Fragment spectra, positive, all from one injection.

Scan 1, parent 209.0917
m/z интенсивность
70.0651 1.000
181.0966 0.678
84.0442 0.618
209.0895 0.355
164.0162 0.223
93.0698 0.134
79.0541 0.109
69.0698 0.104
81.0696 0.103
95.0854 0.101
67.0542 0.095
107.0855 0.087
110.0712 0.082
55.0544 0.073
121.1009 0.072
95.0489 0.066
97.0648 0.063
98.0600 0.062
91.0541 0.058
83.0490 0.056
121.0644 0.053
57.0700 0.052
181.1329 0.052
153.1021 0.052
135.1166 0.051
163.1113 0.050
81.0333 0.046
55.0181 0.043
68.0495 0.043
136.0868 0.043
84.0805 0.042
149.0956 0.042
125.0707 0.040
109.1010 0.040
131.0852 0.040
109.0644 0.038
Ion formula probably C10H13N2O3+. Confidence 0.71. Elutes at 5 s.
Peak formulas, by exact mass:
m/z 55.0181 C3H3O+
m/z 55.0544 C4H7+
m/z 57.0700 C4H9+
m/z 67.0542 C5H7+
m/z 68.0495 C4H6N+
m/z 69.0698 C5H9+
m/z 70.0651 C4H8N+
m/z 79.0541 C6H7+
m/z 81.0333 C5H5O+
m/z 81.0696 C6H9+
m/z 83.0490 C5H7O+
m/z 84.0442 C4H6NO+
m/z 84.0805 C5H10N+
m/z 91.0541 C7H7+
m/z 93.0698 C7H9+
m/z 95.0489 C6H7O+
m/z 95.0854 C7H11+
m/z 97.0648 C6H9O+
m/z 98.0600 C5H8NO+
m/z 107.0855 C8H11+
m/z 121.0644 C8H9O+
m/z 121.1009 C9H13+
m/z 125.0707 C6H9N2O+
m/z 153.1021 C8H13N2O+
m/z 181.0966 C9H13N2O2+
m/z 209.0895 C10H13N2O3+ precursor
Chance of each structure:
39% Cyclo(Pro-Glu), O=C(O)CCC1NC(=O)C2CCCN2C1=O as [M+H-H2O]+
7% 1,7-diazatricyclo[7.3.0.03,7]dodecane-2,6,8-trione, O=C1C2CCC(=O)N2C(=O)C2CCCN12 as [M+H]+
4% PyroGlu-Pro, O=C1CCC(C(=O)N2CCCC2C(=O)O)N1 as [M+H-H2O]+
50% other

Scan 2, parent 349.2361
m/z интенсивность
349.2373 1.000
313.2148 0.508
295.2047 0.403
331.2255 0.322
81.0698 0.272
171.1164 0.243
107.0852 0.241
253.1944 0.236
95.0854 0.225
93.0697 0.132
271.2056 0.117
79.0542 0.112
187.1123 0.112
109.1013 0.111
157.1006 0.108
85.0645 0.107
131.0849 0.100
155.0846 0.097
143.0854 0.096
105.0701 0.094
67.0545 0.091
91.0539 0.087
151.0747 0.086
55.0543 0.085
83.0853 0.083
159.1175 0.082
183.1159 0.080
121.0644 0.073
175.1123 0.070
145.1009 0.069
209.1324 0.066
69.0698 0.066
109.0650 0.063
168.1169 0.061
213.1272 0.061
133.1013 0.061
C21H33O4+; most likely C21H32O4 as [M+H]+. No structure assigned. Confidence 0.84. Elutes at 9 s.
Peak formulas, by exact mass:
m/z 55.0543 C4H7+
m/z 67.0545 C5H7+
m/z 69.0698 C5H9+
m/z 79.0542 C6H7+
m/z 81.0698 C6H9+
m/z 83.0853 C6H11+
m/z 85.0645 C5H9O+
m/z 91.0539 C7H7+
m/z 93.0697 C7H9+
m/z 95.0854 C7H11+
m/z 105.0701 C8H9+
m/z 107.0852 C8H11+
m/z 109.0650 C7H9O+
m/z 109.1013 C8H13+
m/z 121.0644 C8H9O+
m/z 131.0849 C10H11+
m/z 133.1013 C10H13+
m/z 143.0854 C11H11+
m/z 145.1009 C11H13+
m/z 151.0747 C9H11O2+
m/z 155.0846 C12H11+
m/z 157.1006 C12H13+
m/z 171.1164 C13H15+
m/z 175.1123 C12H15O+
m/z 183.1159 C14H15+
m/z 187.1123 C13H15O+
m/z 253.1944 C19H25+
m/z 271.2056 C19H27O+
m/z 295.2047 C21H27O+
m/z 313.2148 C21H29O2+
m/z 331.2255 C21H31O3+
m/z 349.2373 C21H33O4+ precursor
Chance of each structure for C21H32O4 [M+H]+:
30% CC(=O)C1(O)CCC2C3CCC4CC(O)CCC4(C)C3C(=O)CC21C
13% CC(=O)C1CCC2C3CCC4CC(O)C(O)CC4(C)C3C(=O)CC12C
12% CC(=O)C1CCC2C3C(=O)CC4CC(O)CCC4(C)C3C(O)CC12C
3% CC(=O)C1=CCC2C3CCC4CC(O)CCC4(C)C3C(O)C(O)C12C
42% other

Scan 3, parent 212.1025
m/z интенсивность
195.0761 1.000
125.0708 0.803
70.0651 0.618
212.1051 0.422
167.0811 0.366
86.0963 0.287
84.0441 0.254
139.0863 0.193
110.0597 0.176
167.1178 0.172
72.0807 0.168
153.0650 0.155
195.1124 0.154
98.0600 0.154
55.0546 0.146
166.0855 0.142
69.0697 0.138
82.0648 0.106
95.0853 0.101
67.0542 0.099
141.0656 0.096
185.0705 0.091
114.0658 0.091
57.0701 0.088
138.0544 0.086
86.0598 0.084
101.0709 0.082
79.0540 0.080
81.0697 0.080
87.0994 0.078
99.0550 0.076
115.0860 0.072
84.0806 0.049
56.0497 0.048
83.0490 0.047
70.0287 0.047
The ion is C9H14N3O3+. Confidence 0.97. Elutes at 9 s.
Peak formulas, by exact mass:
m/z 55.0546 C4H7+
m/z 56.0497 C3H6N+
m/z 57.0701 C4H9+
m/z 67.0542 C5H7+
m/z 69.0697 C5H9+
m/z 70.0287 C3H4NO+
m/z 70.0651 C4H8N+
m/z 72.0807 C4H10N+
m/z 79.0540 C6H7+
m/z 81.0697 C6H9+
m/z 82.0648 C5H8N+
m/z 83.0490 C5H7O+
m/z 84.0441 C4H6NO+
m/z 84.0806 C5H10N+
m/z 86.0598 C4H8NO+
m/z 86.0963 C5H12N+
m/z 95.0853 C7H11+
m/z 98.0600 C5H8NO+
m/z 99.0550 C4H7N2O+
m/z 101.0709 C4H9N2O+
m/z 110.0597 C6H8NO+
m/z 114.0658 C4H8N3O+
m/z 115.0860 C5H11N2O+
m/z 125.0708 C6H9N2O+
m/z 138.0544 C7H8NO2+
m/z 139.0863 C7H11N2O+
m/z 141.0656 C6H9N2O2+
m/z 153.0650 C7H9N2O2+
m/z 167.0811 C8H11N2O2+
m/z 195.0761 C9H11N2O3+

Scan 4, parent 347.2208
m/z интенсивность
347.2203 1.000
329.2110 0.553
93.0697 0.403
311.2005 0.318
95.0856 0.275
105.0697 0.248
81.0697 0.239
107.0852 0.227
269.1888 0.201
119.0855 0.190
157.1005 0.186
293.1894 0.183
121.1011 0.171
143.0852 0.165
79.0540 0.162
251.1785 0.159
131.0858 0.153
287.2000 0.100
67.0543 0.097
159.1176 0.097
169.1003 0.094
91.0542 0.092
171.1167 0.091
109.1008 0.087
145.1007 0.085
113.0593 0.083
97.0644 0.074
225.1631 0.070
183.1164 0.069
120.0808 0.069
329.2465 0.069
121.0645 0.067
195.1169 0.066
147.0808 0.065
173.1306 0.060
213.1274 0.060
C21H30O4, [M+H]+: Corticosterone or an isomer (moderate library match). C12(C)CCC(=O)C=C1CCC1C2C(O)CC2(C)C(C(=O)CO)CCC12. Elutes at 9 s.
Peak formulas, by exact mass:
m/z 79.0540 C6H7+
m/z 81.0697 C6H9+
m/z 93.0697 C7H9+
m/z 95.0856 C7H11+
m/z 97.0644 C6H9O+
m/z 105.0697 C8H9+
m/z 107.0852 C8H11+
m/z 119.0855 C9H11+
m/z 121.0645 C8H9O+
m/z 121.1011 C9H13+
m/z 131.0858 C10H11+
m/z 143.0852 C11H11+
m/z 145.1007 C11H13+
m/z 147.0808 C10H11O+
m/z 157.1005 C12H13+
m/z 169.1003 C13H13+
m/z 171.1167 C13H15+
m/z 183.1164 C14H15+
m/z 251.1785 C19H23+
m/z 269.1888 C19H25O+
m/z 293.1894 C21H25O+
m/z 311.2005 C21H27O2+
m/z 329.2110 C21H29O3+
m/z 347.2203 C21H31O4+ precursor

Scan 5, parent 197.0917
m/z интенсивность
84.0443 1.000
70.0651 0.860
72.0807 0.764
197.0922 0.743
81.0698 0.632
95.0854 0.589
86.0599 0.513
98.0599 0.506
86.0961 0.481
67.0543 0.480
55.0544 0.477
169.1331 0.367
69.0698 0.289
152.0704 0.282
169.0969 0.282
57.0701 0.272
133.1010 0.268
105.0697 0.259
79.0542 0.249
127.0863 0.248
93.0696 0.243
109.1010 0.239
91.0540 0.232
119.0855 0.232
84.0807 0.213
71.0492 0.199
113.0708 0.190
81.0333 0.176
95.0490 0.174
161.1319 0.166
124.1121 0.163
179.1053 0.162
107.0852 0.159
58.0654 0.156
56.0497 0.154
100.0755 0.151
The ion is C9H13N2O3+. Confidence 0.97. Elutes at 10 s.
Peak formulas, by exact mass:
m/z 55.0544 C4H7+
m/z 56.0497 C3H6N+
m/z 57.0701 C4H9+
m/z 58.0654 C3H8N+
m/z 67.0543 C5H7+
m/z 69.0698 C5H9+
m/z 70.0651 C4H8N+
m/z 71.0492 C4H7O+
m/z 72.0807 C4H10N+
m/z 79.0542 C6H7+
m/z 81.0333 C5H5O+
m/z 81.0698 C6H9+
m/z 84.0443 C4H6NO+
m/z 84.0807 C5H10N+
m/z 86.0599 C4H8NO+
m/z 91.0540 C7H7+
m/z 93.0696 C7H9+
m/z 95.0490 C6H7O+
m/z 95.0854 C7H11+
m/z 98.0599 C5H8NO+
m/z 100.0755 C5H10NO+
m/z 105.0697 C8H9+
m/z 107.0852 C8H11+
m/z 109.1010 C8H13+
m/z 113.0708 C5H9N2O+
m/z 127.0863 C6H11N2O+
m/z 152.0704 C8H10NO2+
m/z 169.0969 C8H13N2O2+
m/z 197.0922 C9H13N2O3+ precursor

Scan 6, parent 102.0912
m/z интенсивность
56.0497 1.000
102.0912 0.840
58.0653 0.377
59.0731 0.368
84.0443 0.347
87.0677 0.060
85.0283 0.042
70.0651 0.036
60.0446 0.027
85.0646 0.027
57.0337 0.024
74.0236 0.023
The ion is C5H12NO+. Possibly formed in the source. Confidence 1.00. Elutes at 14 s.
Peak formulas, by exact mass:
m/z 56.0497 C3H6N+
m/z 58.0653 C3H8N+
m/z 102.0912 C5H12NO+ precursor

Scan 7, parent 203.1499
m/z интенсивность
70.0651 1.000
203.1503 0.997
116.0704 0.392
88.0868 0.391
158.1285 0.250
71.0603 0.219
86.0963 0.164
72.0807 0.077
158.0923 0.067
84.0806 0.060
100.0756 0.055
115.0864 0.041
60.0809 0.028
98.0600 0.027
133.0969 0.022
C8H19N4O2+; most likely C8H18N4O2 as [M+H]+. No structure assigned. Likely class: Carboxylic acids and derivatives. Confidence 0.99. Elutes at 18 s.
Peak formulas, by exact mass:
m/z 70.0651 C4H8N+
m/z 71.0603 C3H7N2+
m/z 72.0807 C4H10N+
m/z 84.0806 C5H10N+
m/z 86.0963 C5H12N+
m/z 88.0868 C3H10N3+
m/z 100.0756 C5H10NO+
m/z 115.0864 C5H11N2O+
m/z 116.0704 C5H10NO2+
m/z 158.0923 C6H12N3O2+
m/z 158.1285 C7H16N3O+
m/z 203.1503 C8H19N4O2+ precursor
Chance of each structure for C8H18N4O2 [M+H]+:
21% Symmetric dimethylarginine, CN=C(NC)NCCCC(N)C(=O)O
79% other

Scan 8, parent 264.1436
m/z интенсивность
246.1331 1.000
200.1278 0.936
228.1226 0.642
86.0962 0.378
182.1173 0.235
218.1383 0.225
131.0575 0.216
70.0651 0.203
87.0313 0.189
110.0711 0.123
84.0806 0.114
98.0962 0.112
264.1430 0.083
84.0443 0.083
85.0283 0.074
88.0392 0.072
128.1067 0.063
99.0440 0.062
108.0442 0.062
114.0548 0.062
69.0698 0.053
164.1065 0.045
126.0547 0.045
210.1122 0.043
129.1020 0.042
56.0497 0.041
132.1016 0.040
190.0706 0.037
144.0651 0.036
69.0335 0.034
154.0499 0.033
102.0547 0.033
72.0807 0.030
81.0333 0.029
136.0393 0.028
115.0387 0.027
Level 3: related to the [M+H]+ ion of a known compound, CC(C)(C)C(N)C(=O)OCC(=O)C(O)C(O)C(O)CO, with -CH2O (-30.0106 Da). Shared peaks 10, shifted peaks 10. Likely C11H21NO6, observed as [M+H]+. The scaffold is a hypothesis. Elutes at 31 s.
Peak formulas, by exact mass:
m/z 69.0698 C5H9+
m/z 84.0806 C5H10N+
m/z 85.0283 C4H5O2+
m/z 86.0962 C5H12N+
m/z 98.0962 C6H12N+
m/z 126.0547 C6H8NO2+
m/z 128.1067 C7H14NO+
m/z 132.1016 C6H14NO2+
m/z 164.1065 C10H14NO+
m/z 182.1173 C10H16NO2+
m/z 200.1278 C10H18NO3+
m/z 210.1122 C11H16NO3+
m/z 218.1383 C10H20NO4+
m/z 228.1226 C11H18NO4+
m/z 246.1331 C11H20NO5+
m/z 264.1430 C11H22NO6+ precursor

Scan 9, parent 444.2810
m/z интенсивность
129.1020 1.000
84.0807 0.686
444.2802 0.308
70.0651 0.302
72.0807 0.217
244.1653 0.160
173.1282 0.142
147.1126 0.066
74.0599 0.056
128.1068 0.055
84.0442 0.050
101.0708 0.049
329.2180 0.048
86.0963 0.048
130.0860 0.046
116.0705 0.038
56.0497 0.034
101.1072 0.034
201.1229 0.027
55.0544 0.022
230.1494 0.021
C20H38N5O6+; most likely C20H37N5O6 as [M+H]+. No structure assigned. Confidence 0.94. Elutes at 40 s.
Peak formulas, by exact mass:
m/z 70.0651 C4H8N+
m/z 72.0807 C4H10N+
m/z 74.0599 C3H8NO+
m/z 84.0442 C4H6NO+
m/z 84.0807 C5H10N+
m/z 86.0963 C5H12N+
m/z 101.0708 C4H9N2O+
m/z 128.1068 C7H14NO+
m/z 129.1020 C6H13N2O+
m/z 130.0860 C6H12NO2+
m/z 147.1126 C6H15N2O2+
m/z 173.1282 C8H17N2O2+
m/z 244.1653 C11H22N3O3+
m/z 329.2180 C15H29N4O4+
m/z 444.2802 C20H38N5O6+ precursor

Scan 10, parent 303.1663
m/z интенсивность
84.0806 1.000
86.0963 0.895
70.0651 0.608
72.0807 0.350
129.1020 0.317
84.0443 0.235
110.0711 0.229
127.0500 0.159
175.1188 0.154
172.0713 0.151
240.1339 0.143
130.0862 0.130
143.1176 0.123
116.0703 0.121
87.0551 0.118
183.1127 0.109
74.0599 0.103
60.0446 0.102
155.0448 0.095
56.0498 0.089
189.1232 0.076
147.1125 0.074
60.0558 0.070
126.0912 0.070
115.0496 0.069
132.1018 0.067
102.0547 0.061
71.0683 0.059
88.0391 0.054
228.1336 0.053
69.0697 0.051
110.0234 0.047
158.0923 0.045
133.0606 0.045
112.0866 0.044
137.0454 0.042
C12H23N4O5+; most likely C12H22N4O5 as [M+H]+. No structure assigned. Confidence 0.99. Elutes at 47 s.
Peak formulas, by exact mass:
m/z 56.0498 C3H6N+
m/z 60.0446 C2H6NO+
m/z 69.0697 C5H9+
m/z 70.0651 C4H8N+
m/z 72.0807 C4H10N+
m/z 74.0599 C3H8NO+
m/z 84.0443 C4H6NO+
m/z 84.0806 C5H10N+
m/z 86.0963 C5H12N+
m/z 87.0551 C3H7N2O+
m/z 88.0391 C3H6NO2+
m/z 102.0547 C4H8NO2+
m/z 110.0234 C5H4NO2+
m/z 110.0711 C5H8N3+
m/z 112.0866 C5H10N3+
m/z 115.0496 C4H7N2O2+
m/z 116.0703 C5H10NO2+
m/z 126.0912 C7H12NO+
m/z 127.0500 C5H7N2O2+
m/z 129.1020 C6H13N2O+
m/z 130.0862 C6H12NO2+
m/z 132.1018 C6H14NO2+
m/z 133.0606 C4H9N2O3+
m/z 137.0454 C5H5N4O+
m/z 143.1176 C7H15N2O+
m/z 147.1125 C6H15N2O2+
m/z 155.0448 C6H7N2O3+
m/z 158.0923 C6H12N3O2+
m/z 172.0713 C6H10N3O3+
m/z 175.1188 C6H15N4O2+
m/z 183.1127 C9H15N2O2+
m/z 189.1232 C8H17N2O3+
m/z 228.1336 C10H18N3O3+
m/z 240.1339 C11H18N3O3+

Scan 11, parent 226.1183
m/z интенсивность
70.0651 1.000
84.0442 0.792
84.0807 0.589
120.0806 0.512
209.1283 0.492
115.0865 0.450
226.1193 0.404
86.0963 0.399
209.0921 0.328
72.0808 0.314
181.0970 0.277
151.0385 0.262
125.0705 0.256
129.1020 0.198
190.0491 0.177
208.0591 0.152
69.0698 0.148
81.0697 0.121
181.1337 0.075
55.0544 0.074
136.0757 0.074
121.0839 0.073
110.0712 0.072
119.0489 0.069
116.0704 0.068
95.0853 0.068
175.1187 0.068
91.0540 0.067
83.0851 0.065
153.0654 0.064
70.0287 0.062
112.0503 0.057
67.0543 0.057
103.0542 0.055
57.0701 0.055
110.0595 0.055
The ion is C10H16N3O3+. Confidence 0.94. Elutes at 97 s.
Peak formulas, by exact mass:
m/z 55.0544 C4H7+
m/z 57.0701 C4H9+
m/z 67.0543 C5H7+
m/z 69.0698 C5H9+
m/z 70.0287 C3H4NO+
m/z 70.0651 C4H8N+
m/z 72.0808 C4H10N+
m/z 81.0697 C6H9+
m/z 83.0851 C6H11+
m/z 84.0442 C4H6NO+
m/z 84.0807 C5H10N+
m/z 86.0963 C5H12N+
m/z 91.0540 C7H7+
m/z 95.0853 C7H11+
m/z 103.0542 C8H7+
m/z 110.0595 C6H8NO+
m/z 110.0712 C5H8N3+
m/z 112.0503 C4H6N3O+
m/z 115.0865 C5H11N2O+
m/z 116.0704 C5H10NO2+
m/z 119.0489 C8H7O+
m/z 120.0806 C8H10N+
m/z 125.0705 C6H9N2O+
m/z 129.1020 C6H13N2O+
m/z 136.0757 C8H10NO+
m/z 151.0385 C8H7O3+
m/z 153.0654 C7H9N2O2+
m/z 181.0970 C9H13N2O2+
m/z 209.0921 C10H13N2O3+
m/z 226.1193 C10H16N3O3+ precursor
Chance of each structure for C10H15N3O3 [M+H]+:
18% 5-oxo-N-(pyrrolidine-2-carbonyl)pyrrolidine-2-carboxamide, O=C1CCC(C(=O)NC(=O)C2CCCN2)N1
82% other

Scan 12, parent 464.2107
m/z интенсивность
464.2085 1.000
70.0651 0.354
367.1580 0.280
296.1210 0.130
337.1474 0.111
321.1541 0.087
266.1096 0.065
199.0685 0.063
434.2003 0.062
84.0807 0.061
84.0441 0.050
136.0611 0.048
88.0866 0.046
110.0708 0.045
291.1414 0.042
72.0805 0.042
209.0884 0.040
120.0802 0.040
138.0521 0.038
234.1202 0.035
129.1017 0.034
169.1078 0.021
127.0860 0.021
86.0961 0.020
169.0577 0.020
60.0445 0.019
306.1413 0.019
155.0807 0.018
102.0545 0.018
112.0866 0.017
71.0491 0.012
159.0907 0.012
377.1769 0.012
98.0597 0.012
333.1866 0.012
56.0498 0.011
C19H31N5NaO7+; most likely C19H31N5O7 as [M+Na]+. No structure assigned. Confidence 0.94. Elutes at 104 s.
Peak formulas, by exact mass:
m/z 60.0445 C2H6NO+
m/z 70.0651 C4H8N+
m/z 72.0805 C4H10N+
m/z 84.0441 C4H6NO+
m/z 84.0807 C5H10N+
m/z 86.0961 C5H12N+
m/z 88.0866 C3H10N3+
m/z 102.0545 C4H8NO2+
m/z 110.0708 C5H8N3+
m/z 112.0866 C5H10N3+
m/z 120.0802 C8H10N+
m/z 127.0860 C6H11N2O+
m/z 129.1017 C6H13N2O+
m/z 138.0521 C5H9NNaO2+
m/z 155.0807 C7H11N2O2+
m/z 169.0577 C5H10N2NaO3+
m/z 169.1078 C7H13N4O+
m/z 199.0685 C6H12N2NaO4+
m/z 296.1210 C11H19N3NaO5+
m/z 337.1474 C13H22N4NaO5+
m/z 367.1580 C14H24N4NaO6+
m/z 434.2003 C18H29N5NaO6+
m/z 464.2085 C19H31N5NaO7+ precursor
Chance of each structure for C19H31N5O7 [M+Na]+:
21% CC(NC(=O)C1CCCN1C(=O)C(C)NC(=O)C(N)CO)C(=O)N1CCCC1C(=O)O (in silico)
79% other

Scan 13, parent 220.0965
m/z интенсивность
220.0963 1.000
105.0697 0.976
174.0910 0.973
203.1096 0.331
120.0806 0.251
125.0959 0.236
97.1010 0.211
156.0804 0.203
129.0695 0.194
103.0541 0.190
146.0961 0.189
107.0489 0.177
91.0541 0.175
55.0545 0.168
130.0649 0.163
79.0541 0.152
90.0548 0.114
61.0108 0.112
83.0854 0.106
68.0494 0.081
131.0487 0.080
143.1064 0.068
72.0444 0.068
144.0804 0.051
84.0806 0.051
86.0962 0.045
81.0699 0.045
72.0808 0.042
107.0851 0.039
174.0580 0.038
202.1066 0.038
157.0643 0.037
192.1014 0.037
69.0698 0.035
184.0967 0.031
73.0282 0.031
The ion is C12H14NO3+. Confidence 0.95. Elutes at 143 s.
Peak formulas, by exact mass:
m/z 55.0545 C4H7+
m/z 68.0494 C4H6N+
m/z 72.0444 C3H6NO+
m/z 72.0808 C4H10N+
m/z 79.0541 C6H7+
m/z 81.0699 C6H9+
m/z 83.0854 C6H11+
m/z 84.0806 C5H10N+
m/z 90.0548 C3H8NO2+
m/z 91.0541 C7H7+
m/z 103.0541 C8H7+
m/z 105.0697 C8H9+
m/z 107.0489 C7H7O+
m/z 120.0806 C8H10N+
m/z 129.0695 C10H9+
m/z 130.0649 C9H8N+
m/z 131.0487 C9H7O+
m/z 144.0804 C10H10N+
m/z 146.0961 C10H12N+
m/z 156.0804 C11H10N+
m/z 174.0910 C11H12NO+
m/z 220.0963 C12H14NO3+ precursor

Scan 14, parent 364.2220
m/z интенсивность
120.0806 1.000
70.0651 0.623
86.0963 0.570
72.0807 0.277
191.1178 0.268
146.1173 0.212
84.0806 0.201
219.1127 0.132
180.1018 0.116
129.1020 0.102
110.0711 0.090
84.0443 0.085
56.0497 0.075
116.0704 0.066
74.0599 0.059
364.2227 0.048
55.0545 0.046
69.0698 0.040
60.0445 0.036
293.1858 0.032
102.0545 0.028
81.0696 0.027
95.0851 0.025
C19H30N3O4+; most likely C19H29N3O4 as [M+H]+. No structure assigned. Confidence 0.95. Elutes at 146 s.
Peak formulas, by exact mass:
m/z 55.0545 C4H7+
m/z 56.0497 C3H6N+
m/z 70.0651 C4H8N+
m/z 72.0807 C4H10N+
m/z 74.0599 C3H8NO+
m/z 84.0443 C4H6NO+
m/z 84.0806 C5H10N+
m/z 86.0963 C5H12N+
m/z 110.0711 C5H8N3+
m/z 116.0704 C5H10NO2+
m/z 120.0806 C8H10N+
m/z 129.1020 C6H13N2O+
m/z 146.1173 C7H16NO2+
m/z 180.1018 C10H14NO2+
m/z 191.1178 C11H15N2O+
m/z 219.1127 C12H15N2O2+
m/z 364.2227 C19H30N3O4+ precursor

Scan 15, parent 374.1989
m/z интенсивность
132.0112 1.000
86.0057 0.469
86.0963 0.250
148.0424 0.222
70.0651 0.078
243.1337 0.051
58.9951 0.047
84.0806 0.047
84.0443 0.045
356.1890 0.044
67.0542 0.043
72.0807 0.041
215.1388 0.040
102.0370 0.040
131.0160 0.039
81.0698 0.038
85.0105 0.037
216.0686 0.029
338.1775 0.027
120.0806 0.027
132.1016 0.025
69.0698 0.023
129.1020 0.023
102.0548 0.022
Ion formula probably C18H32NO5S+. Confidence 0.65. Elutes at 150 s.
Peak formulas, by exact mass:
m/z 58.9951 C2H3S+
m/z 67.0542 C5H7+
m/z 70.0651 C4H8N+
m/z 72.0807 C4H10N+
m/z 84.0443 C4H6NO+
m/z 84.0806 C5H10N+
m/z 86.0057 C3H4NS+
m/z 86.0963 C5H12N+
m/z 102.0370 C4H8NS+
m/z 132.0112 C4H6NO2S+
m/z 148.0424 C5H10NO2S+
m/z 356.1890 C18H30NO4S+

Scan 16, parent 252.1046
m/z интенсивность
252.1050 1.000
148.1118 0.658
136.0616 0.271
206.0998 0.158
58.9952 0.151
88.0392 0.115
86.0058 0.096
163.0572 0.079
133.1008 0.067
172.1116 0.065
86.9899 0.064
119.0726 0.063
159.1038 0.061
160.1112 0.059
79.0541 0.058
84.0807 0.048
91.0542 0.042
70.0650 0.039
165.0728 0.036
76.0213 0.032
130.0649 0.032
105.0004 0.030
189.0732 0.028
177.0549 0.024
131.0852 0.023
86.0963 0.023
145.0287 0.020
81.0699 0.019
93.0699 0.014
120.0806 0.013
C13H18NO2S+; most likely C13H17NO2S as [M+H]+. No structure assigned. Likely class: Carboxylic acids and derivatives. Confidence 0.96. Elutes at 154 s.
Peak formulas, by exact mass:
m/z 58.9952 C2H3S+
m/z 70.0650 C4H8N+
m/z 76.0213 C2H6NS+
m/z 79.0541 C6H7+
m/z 84.0807 C5H10N+
m/z 86.0058 C3H4NS+
m/z 86.9899 C3H3OS+
m/z 88.0392 C3H6NO2+
m/z 91.0542 C7H7+
m/z 105.0004 C3H5O2S+
m/z 130.0649 C9H8N+
m/z 133.1008 C10H13+
m/z 148.1118 C10H14N+
m/z 160.1112 C11H14N+
m/z 163.0572 C10H11S+
m/z 165.0728 C10H13S+
m/z 172.1116 C12H14N+
m/z 189.0732 C12H13S+
m/z 206.0998 C12H16NS+
m/z 252.1050 C13H18NO2S+ precursor
Chance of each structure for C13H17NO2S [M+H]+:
21% CCCc1ccc(C2NC(C(=O)O)CS2)cc1 (in silico)
79% other

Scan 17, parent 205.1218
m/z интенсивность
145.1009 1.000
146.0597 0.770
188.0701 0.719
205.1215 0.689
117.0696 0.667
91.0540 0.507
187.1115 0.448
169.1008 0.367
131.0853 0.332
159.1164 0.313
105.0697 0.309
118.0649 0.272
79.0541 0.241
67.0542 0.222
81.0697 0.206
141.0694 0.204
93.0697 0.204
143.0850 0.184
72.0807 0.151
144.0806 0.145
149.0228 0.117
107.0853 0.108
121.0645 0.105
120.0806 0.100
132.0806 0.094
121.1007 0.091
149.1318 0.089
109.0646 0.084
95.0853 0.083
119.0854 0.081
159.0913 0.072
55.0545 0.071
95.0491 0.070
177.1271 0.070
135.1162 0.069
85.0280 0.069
The ion is C13H17O2+. Confidence 0.93. Elutes at 167 s.
Peak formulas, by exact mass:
m/z 55.0545 C4H7+
m/z 67.0542 C5H7+
m/z 79.0541 C6H7+
m/z 81.0697 C6H9+
m/z 85.0280 C4H5O2+
m/z 91.0540 C7H7+
m/z 93.0697 C7H9+
m/z 95.0491 C6H7O+
m/z 95.0853 C7H11+
m/z 105.0697 C8H9+
m/z 107.0853 C8H11+
m/z 109.0646 C7H9O+
m/z 117.0696 C9H9+
m/z 119.0854 C9H11+
m/z 121.0645 C8H9O+
m/z 121.1007 C9H13+
m/z 131.0853 C10H11+
m/z 135.1162 C10H15+
m/z 141.0694 C11H9+
m/z 143.0850 C11H11+
m/z 145.1009 C11H13+
m/z 149.1318 C11H17+
m/z 159.1164 C12H15+
m/z 169.1008 C13H13+
m/z 177.1271 C12H17O+
m/z 187.1115 C13H15O+
m/z 205.1215 C13H17O2+ precursor

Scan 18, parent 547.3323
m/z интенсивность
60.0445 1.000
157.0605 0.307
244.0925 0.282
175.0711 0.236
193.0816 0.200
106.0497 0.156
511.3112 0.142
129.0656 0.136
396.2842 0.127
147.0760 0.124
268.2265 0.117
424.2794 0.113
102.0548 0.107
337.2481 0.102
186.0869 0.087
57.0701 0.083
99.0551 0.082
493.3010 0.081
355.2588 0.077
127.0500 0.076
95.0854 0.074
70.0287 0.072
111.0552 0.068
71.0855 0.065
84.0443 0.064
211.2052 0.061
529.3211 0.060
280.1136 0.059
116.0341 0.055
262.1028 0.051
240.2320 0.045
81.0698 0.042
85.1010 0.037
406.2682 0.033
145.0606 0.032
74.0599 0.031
C25H47N4O9+; most likely C25H46N4O9 as [M+H]+. No structure assigned. Likely class: Polypeptides. Confidence 0.99. Elutes at 170 s.
Peak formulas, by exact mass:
m/z 57.0701 C4H9+
m/z 60.0445 C2H6NO+
m/z 70.0287 C3H4NO+
m/z 71.0855 C5H11+
m/z 81.0698 C6H9+
m/z 84.0443 C4H6NO+
m/z 95.0854 C7H11+
m/z 99.0551 C4H7N2O+
m/z 102.0548 C4H8NO2+
m/z 106.0497 C3H8NO3+
m/z 111.0552 C5H7N2O+
m/z 116.0341 C4H6NO3+
m/z 127.0500 C5H7N2O2+
m/z 129.0656 C5H9N2O2+
m/z 147.0760 C5H11N2O3+
m/z 157.0605 C6H9N2O3+
m/z 175.0711 C6H11N2O4+
m/z 186.0869 C7H12N3O3+
m/z 193.0816 C6H13N2O5+
m/z 211.2052 C14H27O+
m/z 240.2320 C15H30NO+
m/z 244.0925 C9H14N3O5+
m/z 262.1028 C9H16N3O6+
m/z 268.2265 C16H30NO2+
m/z 280.1136 C9H18N3O7+
m/z 337.2481 C19H33N2O3+
m/z 355.2588 C19H35N2O4+
m/z 396.2842 C21H38N3O4+
m/z 424.2794 C22H38N3O5+
m/z 493.3010 C25H41N4O6+
m/z 511.3112 C25H43N4O7+
m/z 529.3211 C25H45N4O8+
Chance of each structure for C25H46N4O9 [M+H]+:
15% CCCCCCCCCCCCCC(=O)NCC(=O)NC(CO)C(=O)NC(CO)C(=O)NC(CO)C(=O)O (in silico)
85% other

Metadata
Organism: Mus musculus
Acquired on: Q Exactive
Study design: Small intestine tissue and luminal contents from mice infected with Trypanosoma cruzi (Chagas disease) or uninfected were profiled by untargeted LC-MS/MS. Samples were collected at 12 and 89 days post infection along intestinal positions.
Time: 12 days post infection
Method: C8 reverse phase, positive mode, Q Exactive ddMS2
Treatment: Trypanosoma cruzi infection
Setting: jejunum
Distance from anus: 35 cm
Material: small intestine tissue
Health: Chagas disease
Study: Mice GIMap Small-Intestine Positive
Accession: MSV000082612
